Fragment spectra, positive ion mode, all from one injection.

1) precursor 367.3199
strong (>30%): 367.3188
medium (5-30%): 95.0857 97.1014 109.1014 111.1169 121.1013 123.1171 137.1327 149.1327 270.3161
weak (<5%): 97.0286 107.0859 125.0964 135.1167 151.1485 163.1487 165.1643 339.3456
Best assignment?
The ion is best explained as C23H43O3+. Elutes at 2182 s.
Fragment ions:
- 95.0857: C7H11+
- 97.0286: C5H5O2+
- 97.1014: C7H13+
- 107.0859: C8H11+
- 109.1014: C8H13+
- 111.1169: C8H15+
- 121.1013: C9H13+
- 123.1171: C9H15+
- 125.0964: C8H13O+
- 135.1167: C10H15+
- 137.1327: C10H17+
- 149.1327: C11H17+
- 151.1485: C11H19+
- 163.1487: C12H19+
- 165.1643: C12H21+
- 367.3188: C23H43O3+ (precursor)

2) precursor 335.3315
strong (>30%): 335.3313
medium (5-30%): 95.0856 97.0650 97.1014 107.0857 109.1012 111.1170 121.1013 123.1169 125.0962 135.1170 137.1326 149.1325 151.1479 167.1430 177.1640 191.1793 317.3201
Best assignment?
The ion is C23H43O+. Confidence 1.00. Elutes at 2190 s.
Fragment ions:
- 95.0856: C7H11+
- 97.0650: C6H9O+
- 97.1014: C7H13+
- 107.0857: C8H11+
- 109.1012: C8H13+
- 111.1170: C8H15+
- 121.1013: C9H13+
- 123.1169: C9H15+
- 125.0962: C8H13O+
- 135.1170: C10H15+
- 137.1326: C10H17+ (loss of C13H26O)
- 149.1325: C11H17+ (loss of C12H26O)
- 151.1479: C11H19+ (loss of C12H24O)
- 167.1430: C11H19O+ (loss of C12H24)
- 177.1640: C13H21+ (loss of C10H22O)
- 191.1793: C14H23+ (loss of C9H20O)
- 317.3201: C23H41+ (loss of H2O)
- 335.3313: C23H43O+ (precursor)

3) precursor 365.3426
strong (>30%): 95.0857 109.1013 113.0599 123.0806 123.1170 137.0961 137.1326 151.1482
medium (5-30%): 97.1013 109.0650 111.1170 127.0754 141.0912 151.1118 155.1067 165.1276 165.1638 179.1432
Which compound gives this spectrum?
The ion is C24H45O2+. Confidence 0.96. Elutes at 2199 s.
Fragment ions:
- 95.0857: C7H11+
- 97.1013: C7H13+
- 109.0650: C7H9O+
- 109.1013: C8H13+
- 111.1170: C8H15+
- 113.0599: C6H9O2+
- 123.0806: C8H11O+
- 123.1170: C9H15+
- 127.0754: C7H11O2+
- 137.0961: C9H13O+
- 137.1326: C10H17+
- 141.0912: C8H13O2+
- 151.1118: C10H15O+
- 151.1482: C11H19+
- 155.1067: C9H15O2+
- 165.1276: C11H17O+
- 165.1638: C12H21+
- 179.1432: C12H19O+ (loss of C12H26O)

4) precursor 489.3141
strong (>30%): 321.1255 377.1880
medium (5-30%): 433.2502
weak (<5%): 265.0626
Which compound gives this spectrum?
Likely formula C29H45O4P ([M+H]+, ion C29H46O4P+). Confidence 0.92. Elutes at 2251 s.
Fragment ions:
- 265.0626: C13H14O4P+
- 321.1255: C17H22O4P+ (loss of C12H24)
- 377.1880: C21H30O4P+ (loss of C8H16)
- 433.2502: C25H38O4P+ (loss of C4H8)
Chance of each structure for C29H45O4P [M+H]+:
- bis(2,4-ditert-butylphenyl) methyl phosphate, COP(=O)(Oc1ccc(C(C)(C)C)cc1C(C)(C)C)Oc1ccc(C(C)(C)C)cc1C(C)(C)C: 0.24
- not listed: 0.76

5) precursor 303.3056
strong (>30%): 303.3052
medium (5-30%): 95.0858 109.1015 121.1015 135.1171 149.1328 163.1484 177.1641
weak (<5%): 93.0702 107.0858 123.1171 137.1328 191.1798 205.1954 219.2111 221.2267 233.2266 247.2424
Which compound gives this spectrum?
The ion is C22H39+. Confidence 1.00. Elutes at 2257 s.
Fragment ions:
- 93.0702: C7H9+
- 95.0858: C7H11+
- 107.0858: C8H11+ (loss of C14H28)
- 109.1015: C8H13+ (loss of C14H26)
- 121.1015: C9H13+ (loss of C13H26)
- 123.1171: C9H15+ (loss of C13H24)
- 135.1171: C10H15+ (loss of C12H24)
- 137.1328: C10H17+ (loss of C12H22)
- 149.1328: C11H17+ (loss of C11H22)
- 163.1484: C12H19+ (loss of C10H20)
- 177.1641: C13H21+ (loss of C9H18)
- 191.1798: C14H23+ (loss of C8H16)
- 205.1954: C15H25+ (loss of C7H14)
- 219.2111: C16H27+ (loss of C6H12)
- 221.2267: C16H29+ (loss of C6H10)
- 233.2266: C17H29+ (loss of C5H10)
- 247.2424: C18H31+ (loss of C4H8)
- 303.3052: C22H39+ (precursor)
Chance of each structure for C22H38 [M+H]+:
- CCC=CCC=CCC=CCC=CCCCCCCCCC (in silico): 0.11
- not listed: 0.89

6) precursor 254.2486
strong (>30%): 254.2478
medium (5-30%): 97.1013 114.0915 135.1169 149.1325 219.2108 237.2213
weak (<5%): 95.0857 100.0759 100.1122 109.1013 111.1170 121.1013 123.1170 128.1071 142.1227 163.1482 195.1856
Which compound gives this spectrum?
Likely formula C16H31NO ([M+H]+, ion C16H32NO+). Class: Fatty Acyls. Confidence 0.91. Elutes at 2274 s.
Fragment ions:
- 95.0857: C7H11+ (loss of C9H21NO)
- 97.1013: C7H13+ (loss of C9H19NO)
- 100.0759: C5H10NO+ (loss of C11H22)
- 100.1122: C6H14N+ (loss of C10H18O)
- 109.1013: C8H13+ (loss of C8H19NO)
- 111.1170: C8H15+ (loss of C8H17NO)
- 114.0915: C6H12NO+ (loss of C10H20)
- 121.1013: C9H13+ (loss of C7H19NO)
- 123.1170: C9H15+ (loss of C7H17NO)
- 128.1071: C7H14NO+ (loss of C9H18)
- 135.1169: C10H15+ (loss of C6H17NO)
- 142.1227: C8H16NO+ (loss of C8H16)
- 219.2108: C16H27+ (loss of H2O + NH3)
- 237.2213: C16H29O+ (loss of NH3)
- 254.2478: C16H32NO+ (precursor)

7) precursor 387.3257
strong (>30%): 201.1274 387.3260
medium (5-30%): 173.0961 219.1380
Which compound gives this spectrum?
Best ion formula, uncertain: C26H43O2+. Confidence 0.64. Elutes at 2295 s.
Fragment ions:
- 173.0961: C12H13O+
- 201.1274: C14H17O+ (loss of C12H26O)
- 219.1380: C14H19O2+ (loss of C12H24)
- 387.3260: C26H43O2+ (precursor)

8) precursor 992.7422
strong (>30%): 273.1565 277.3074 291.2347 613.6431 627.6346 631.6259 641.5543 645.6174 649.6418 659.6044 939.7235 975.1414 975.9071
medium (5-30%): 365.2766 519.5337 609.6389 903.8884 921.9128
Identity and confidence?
Not annotated. Elutes at 2328 s.

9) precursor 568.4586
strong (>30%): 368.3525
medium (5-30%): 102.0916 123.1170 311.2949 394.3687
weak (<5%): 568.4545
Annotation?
Likely formula C33H61NO6 ([M+H]+, ion C33H62NO6+). Class: Fatty Acyls. Confidence 0.97. Elutes at 2506 s.
Fragment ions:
- 102.0916: C5H12NO+
- 123.1170: C9H15+
- 311.2949: C20H39O2+
- 368.3525: C23H46NO2+
- 394.3687: C25H48NO2+ (loss of C8H14O4)
- 568.4545: C33H62NO6+ (precursor)
Chance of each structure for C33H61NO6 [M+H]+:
- CCCCCCCCCCCCCCCCCC(=O)OCCN1C(C)(C)CC(OC(=O)CCC(=O)O)CC1(C)C (in silico): 0.22
- not listed: 0.78

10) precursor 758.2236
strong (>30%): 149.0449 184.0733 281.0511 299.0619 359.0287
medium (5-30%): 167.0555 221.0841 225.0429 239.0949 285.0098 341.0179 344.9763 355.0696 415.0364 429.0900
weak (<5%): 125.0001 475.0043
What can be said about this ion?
Unassigned. Elutes at 2549 s.

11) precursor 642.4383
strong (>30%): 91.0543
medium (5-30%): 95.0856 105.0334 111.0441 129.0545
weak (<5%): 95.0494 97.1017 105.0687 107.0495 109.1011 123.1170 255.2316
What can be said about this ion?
Likely formula C38H56O7 ([M+NH4]+, ion C38H60NO7+). Confidence 0.93. Elutes at 2601 s.
Fragment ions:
- 91.0543: C7H7+
- 95.0856: C7H11+
- 105.0334: C7H5O+
- 109.1011: C8H13+
- 111.0441: C6H7O2+
- 129.0545: C6H9O3+
- 255.2316: C16H31O2+
Chance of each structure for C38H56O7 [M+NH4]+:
- CCCCCCCCCCCCCCCCCC(=O)OCC(O)C1OC(c2ccccc2)OC2COC(c3ccccc3)OC21: 0.07
- CC(C)CCCCCCCCCCCCCCC(=O)OCC(O)C1OC(c2ccccc2)OC2COC(c3ccccc3)OC21: 0.04
- not listed: 0.89

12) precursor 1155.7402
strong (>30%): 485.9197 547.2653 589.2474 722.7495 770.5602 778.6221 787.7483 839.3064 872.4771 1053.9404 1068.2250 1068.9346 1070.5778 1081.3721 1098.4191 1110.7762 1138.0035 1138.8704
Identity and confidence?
Not annotated. Elutes at 2610 s.

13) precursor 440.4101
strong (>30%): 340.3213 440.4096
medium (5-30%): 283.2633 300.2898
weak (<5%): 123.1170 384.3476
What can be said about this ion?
Likely formula C27H53NO3 ([M+H]+, ion C27H54NO3+). Confidence 0.94. Elutes at 2622 s.
Fragment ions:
- 283.2633: C18H35O2+ (loss of C9H19NO)
- 300.2898: C18H38NO2+ (loss of C9H16O)
- 340.3213: C21H42NO2+ (loss of C6H12O)
- 384.3476: C23H46NO3+ (loss of C4H8)
- 440.4096: C27H54NO3+ (precursor)
Chance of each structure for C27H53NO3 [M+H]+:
- CCCCCCCCCCCCCCCC(=O)OCCN1C(C)(C)CC(O)CC1(C)C (in silico): 0.20
- not listed: 0.80

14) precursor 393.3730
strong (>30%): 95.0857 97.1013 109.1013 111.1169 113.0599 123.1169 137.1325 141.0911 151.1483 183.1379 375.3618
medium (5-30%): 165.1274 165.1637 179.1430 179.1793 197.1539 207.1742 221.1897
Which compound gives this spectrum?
Best ion formula, uncertain: C26H49O2+. Confidence 0.82. Elutes at 2629 s.
Fragment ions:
- 95.0857: C7H11+
- 97.1013: C7H13+
- 109.1013: C8H13+
- 111.1169: C8H15+
- 113.0599: C6H9O2+
- 123.1169: C9H15+
- 137.1325: C10H17+
- 141.0911: C8H13O2+
- 151.1483: C11H19+
- 165.1274: C11H17O+
- 165.1637: C12H21+
- 179.1430: C12H19O+
- 179.1793: C13H23+
- 183.1379: C11H19O2+
- 197.1539: C12H21O2+ (loss of C14H28)
- 207.1742: C14H23O+ (loss of C12H26O)
- 221.1897: C15H25O+ (loss of C11H24O)
- 375.3618: C26H47O+ (loss of H2O)

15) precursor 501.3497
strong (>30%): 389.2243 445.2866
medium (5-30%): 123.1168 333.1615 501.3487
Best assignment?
Likely formula C31H49O3P ([M+H]+, ion C31H50O3P+). Class: Benzene and substituted derivatives. Confidence 0.97. Elutes at 2651 s.
Fragment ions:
- 123.1168: C9H15+
- 333.1615: C19H26O3P+ (loss of C12H24)
- 389.2243: C23H34O3P+ (loss of C8H16)
- 445.2866: C27H42O3P+ (loss of C4H8)
- 501.3487: C31H50O3P+ (precursor)

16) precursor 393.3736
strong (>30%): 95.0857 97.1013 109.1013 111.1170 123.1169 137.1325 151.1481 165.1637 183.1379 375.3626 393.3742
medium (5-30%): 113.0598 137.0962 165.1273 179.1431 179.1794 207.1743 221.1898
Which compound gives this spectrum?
Best ion formula, uncertain: C26H49O2+. Confidence 0.82. Elutes at 2689 s.
Fragment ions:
- 95.0857: C7H11+
- 97.1013: C7H13+
- 109.1013: C8H13+
- 111.1170: C8H15+
- 113.0598: C6H9O2+
- 123.1169: C9H15+
- 137.0962: C9H13O+
- 137.1325: C10H17+
- 151.1481: C11H19+
- 165.1273: C11H17O+
- 165.1637: C12H21+
- 179.1431: C12H19O+
- 179.1794: C13H23+
- 183.1379: C11H19O2+
- 207.1743: C14H23O+ (loss of C12H26O)
- 221.1898: C15H25O+ (loss of C11H24O)
- 375.3626: C26H47O+ (loss of H2O)
- 393.3742: C26H49O2+ (precursor)

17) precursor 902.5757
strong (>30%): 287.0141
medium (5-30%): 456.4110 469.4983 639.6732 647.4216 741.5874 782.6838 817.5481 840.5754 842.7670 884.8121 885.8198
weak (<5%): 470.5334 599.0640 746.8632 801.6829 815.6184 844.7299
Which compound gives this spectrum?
The ion is C47H85NO13P+. Class: Glycerophospholipids. Another ion of the same compound would help confirm this. Confidence 0.91. Elutes at 2738 s.
Fragment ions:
- 469.4983: C31H65O2+
- 741.5874: C43H81O9+ (loss of C4H4NO4P)
- 840.5754: C46H83NO10P+ (loss of CH2O3)

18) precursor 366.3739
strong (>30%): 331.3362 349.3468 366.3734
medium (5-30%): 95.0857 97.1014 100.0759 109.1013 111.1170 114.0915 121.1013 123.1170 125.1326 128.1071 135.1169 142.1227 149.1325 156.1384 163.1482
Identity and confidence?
Likely formula C24H47NO ([M+H]+, ion C24H48NO+). Class: Fatty Acyls. Confidence 0.98. Elutes at 2788 s.
Fragment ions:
- 95.0857: C7H11+
- 97.1014: C7H13+
- 100.0759: C5H10NO+
- 109.1013: C8H13+
- 111.1170: C8H15+
- 114.0915: C6H12NO+
- 121.1013: C9H13+
- 123.1170: C9H15+
- 125.1326: C9H17+
- 128.1071: C7H14NO+
- 135.1169: C10H15+
- 142.1227: C8H16NO+
- 149.1325: C11H17+
- 156.1384: C9H18NO+
- 163.1482: C12H19+
- 331.3362: C24H43+ (loss of H2O + NH3)
- 349.3468: C24H45O+ (loss of NH3)
- 366.3734: C24H48NO+ (precursor)

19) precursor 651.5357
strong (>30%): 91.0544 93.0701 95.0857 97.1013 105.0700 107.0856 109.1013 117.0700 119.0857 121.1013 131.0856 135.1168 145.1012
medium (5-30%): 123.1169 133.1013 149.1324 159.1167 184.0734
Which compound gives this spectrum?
Likely formula C43H72O5 ([M+H-H2O]+, ion C43H71O4+). Class: Glycerolipids. Confidence 0.93. Elutes at 2801 s.
Fragment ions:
- 91.0544: C7H7+
- 93.0701: C7H9+
- 95.0857: C7H11+
- 97.1013: C7H13+
- 105.0700: C8H9+
- 107.0856: C8H11+
- 109.1013: C8H13+
- 117.0700: C9H9+
- 119.0857: C9H11+
- 121.1013: C9H13+
- 123.1169: C9H15+
- 131.0856: C10H11+
- 133.1013: C10H13+
- 135.1168: C10H15+
- 145.1012: C11H13+
- 149.1324: C11H17+
- 159.1167: C12H15+
- 184.0734: C9H12O4+•

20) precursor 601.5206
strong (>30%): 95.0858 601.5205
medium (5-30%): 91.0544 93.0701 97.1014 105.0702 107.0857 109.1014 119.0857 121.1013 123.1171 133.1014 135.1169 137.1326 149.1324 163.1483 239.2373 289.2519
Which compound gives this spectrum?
Likely formula C39H70O5 ([M+H-H2O]+, ion C39H69O4+). Class: Glycerolipids. Confidence 0.96. Elutes at 2856 s.
Fragment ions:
- 91.0544: C7H7+
- 93.0701: C7H9+
- 95.0858: C7H11+
- 97.1014: C7H13+
- 105.0702: C8H9+
- 107.0857: C8H11+
- 109.1014: C8H13+
- 119.0857: C9H11+
- 121.1013: C9H13+
- 123.1171: C9H15+
- 133.1014: C10H13+
- 135.1169: C10H15+
- 137.1326: C10H17+
- 149.1324: C11H17+
- 163.1483: C12H19+
- 239.2373: C16H31O+
- 289.2519: C20H33O+
- 601.5205: C39H69O4+ (precursor)

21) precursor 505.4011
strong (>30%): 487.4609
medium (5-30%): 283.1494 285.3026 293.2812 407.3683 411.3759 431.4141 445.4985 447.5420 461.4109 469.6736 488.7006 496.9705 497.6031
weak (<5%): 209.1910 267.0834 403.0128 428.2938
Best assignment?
Not annotated. Elutes at 2869 s.

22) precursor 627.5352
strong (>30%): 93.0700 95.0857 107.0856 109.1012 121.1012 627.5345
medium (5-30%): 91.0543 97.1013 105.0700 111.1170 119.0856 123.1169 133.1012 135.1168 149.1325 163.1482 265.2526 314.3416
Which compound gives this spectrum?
Likely formula C41H72O5 ([M+H-H2O]+, ion C41H71O4+). Class: Glycerolipids. Confidence 0.99. Elutes at 2873 s.
Fragment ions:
- 91.0543: C7H7+
- 93.0700: C7H9+
- 95.0857: C7H11+
- 97.1013: C7H13+
- 105.0700: C8H9+
- 107.0856: C8H11+
- 109.1012: C8H13+
- 111.1170: C8H15+
- 119.0856: C9H11+
- 121.1012: C9H13+
- 123.1169: C9H15+
- 133.1012: C10H13+
- 135.1168: C10H15+
- 149.1325: C11H17+
- 163.1482: C12H19+
- 265.2526: C18H33O+
- 627.5345: C41H71O4+ (precursor)

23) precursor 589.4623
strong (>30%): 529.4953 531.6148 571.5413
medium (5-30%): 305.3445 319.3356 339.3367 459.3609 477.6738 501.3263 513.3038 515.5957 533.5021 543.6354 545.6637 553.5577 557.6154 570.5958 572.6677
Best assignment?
Not annotated. Elutes at 2928 s.

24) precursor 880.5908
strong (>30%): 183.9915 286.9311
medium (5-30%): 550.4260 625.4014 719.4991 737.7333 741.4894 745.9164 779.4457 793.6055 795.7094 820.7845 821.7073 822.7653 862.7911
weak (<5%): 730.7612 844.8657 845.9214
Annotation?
The ion is C45H87NO13P+. Class: Glycerophospholipids. Another ion of the same compound would help confirm this. Confidence 0.91. Elutes at 2982 s.
Fragment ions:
- 183.9915: C7H5O4P+•
- 286.9311: C4H2NO12P+•
- 550.4260: C29H61NO6P+
- 741.4894: C37H74O12P+ (loss of C8H13NO)

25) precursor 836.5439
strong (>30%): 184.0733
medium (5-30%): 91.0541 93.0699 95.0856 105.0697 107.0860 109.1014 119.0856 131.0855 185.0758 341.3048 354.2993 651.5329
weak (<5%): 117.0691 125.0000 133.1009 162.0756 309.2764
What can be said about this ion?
Likely formula C46H78NO10P ([M+H]+, ion C46H79NO10P+). Class: Glycerophospholipids. Confidence 0.95. Elutes at 3017 s.
Fragment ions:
- 91.0541: C7H7+
- 93.0699: C7H9+
- 95.0856: C7H11+
- 105.0697: C8H9+
- 107.0860: C8H11+
- 109.1014: C8H13+
- 117.0691: C9H9+
- 119.0856: C9H11+
- 125.0000: C2H6O4P+
- 131.0855: C10H11+
- 133.1009: C10H13+
- 162.0756: C6H12NO4+
- 184.0733: C5H15NO4P+
- 341.3048: C21H41O3+
- 354.2993: C21H40NO3+

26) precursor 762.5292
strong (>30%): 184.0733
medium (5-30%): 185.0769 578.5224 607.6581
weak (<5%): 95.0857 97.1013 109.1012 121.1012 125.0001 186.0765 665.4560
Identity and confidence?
Likely formula C40H76NO10P ([M+H]+, ion C40H77NO10P+). Class: Glycerophospholipids. Confidence 0.95. Elutes at 3066 s.
Fragment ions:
- 95.0857: C7H11+
- 109.1012: C8H13+
- 121.1012: C9H13+
- 125.0001: C2H6O4P+
- 184.0733: C5H15NO4P+

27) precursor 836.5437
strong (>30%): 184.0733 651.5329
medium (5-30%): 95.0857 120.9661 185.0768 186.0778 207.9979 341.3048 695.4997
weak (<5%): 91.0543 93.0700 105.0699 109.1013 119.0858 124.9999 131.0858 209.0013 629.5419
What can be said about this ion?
phosphatidylserine; PS 40:6; C46H78NO10P; [M+H]+. Only the total of carbons and double bonds is known. Elutes at 3082 s.
Fragment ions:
- 95.0857: C7H11+
- 131.0858: C10H11+
- 341.3048: C21H41O3+
- 695.4997: C40H72O7P+ (loss of C6H7NO3)

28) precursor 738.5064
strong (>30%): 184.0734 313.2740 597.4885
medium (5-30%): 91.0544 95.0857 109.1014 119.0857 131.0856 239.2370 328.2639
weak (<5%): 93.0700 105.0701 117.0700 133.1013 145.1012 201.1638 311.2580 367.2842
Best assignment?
The ion is C41H73NO8P+. Class: Glycerophospholipids. Confidence 1.00. Elutes at 3084 s.
Fragment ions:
- 91.0544: C7H7+
- 93.0700: C7H9+
- 95.0857: C7H11+
- 105.0701: C8H9+
- 109.1014: C8H13+
- 117.0700: C9H9+
- 119.0857: C9H11+
- 131.0856: C10H11+
- 145.1012: C11H13+
- 184.0734: C5H15NO4P+
- 201.1638: C15H21+
- 239.2370: C16H31O+
- 311.2580: C19H35O3+
- 313.2740: C19H37O3+
- 328.2639: C22H34NO+
- 367.2842: C22H39O4+
- 597.4885: C39H65O4+ (loss of C2H8NO4P)

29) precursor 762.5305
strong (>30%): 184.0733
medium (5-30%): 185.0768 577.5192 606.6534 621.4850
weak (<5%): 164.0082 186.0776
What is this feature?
Likely formula C40H76NO10P ([M+H]+, ion C40H77NO10P+). Class: Glycerophospholipids. Confidence 0.97. Elutes at 3102 s.
Fragment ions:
- 184.0733: C5H15NO4P+
- 577.5192: C37H69O4+ (loss of C3H8NO6P)
- 621.4850: C34H70O7P+ (loss of C6H7NO3)

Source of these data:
Sample origin: Homo sapiens
Instrument: LTQ Orbitrap Velos
Preparation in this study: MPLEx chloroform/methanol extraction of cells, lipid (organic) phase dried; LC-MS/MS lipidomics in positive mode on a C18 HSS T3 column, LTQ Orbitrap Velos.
Material: primary lung fibroblasts
Treatment: icMERS-CoV infection
Time: 0 h
Method: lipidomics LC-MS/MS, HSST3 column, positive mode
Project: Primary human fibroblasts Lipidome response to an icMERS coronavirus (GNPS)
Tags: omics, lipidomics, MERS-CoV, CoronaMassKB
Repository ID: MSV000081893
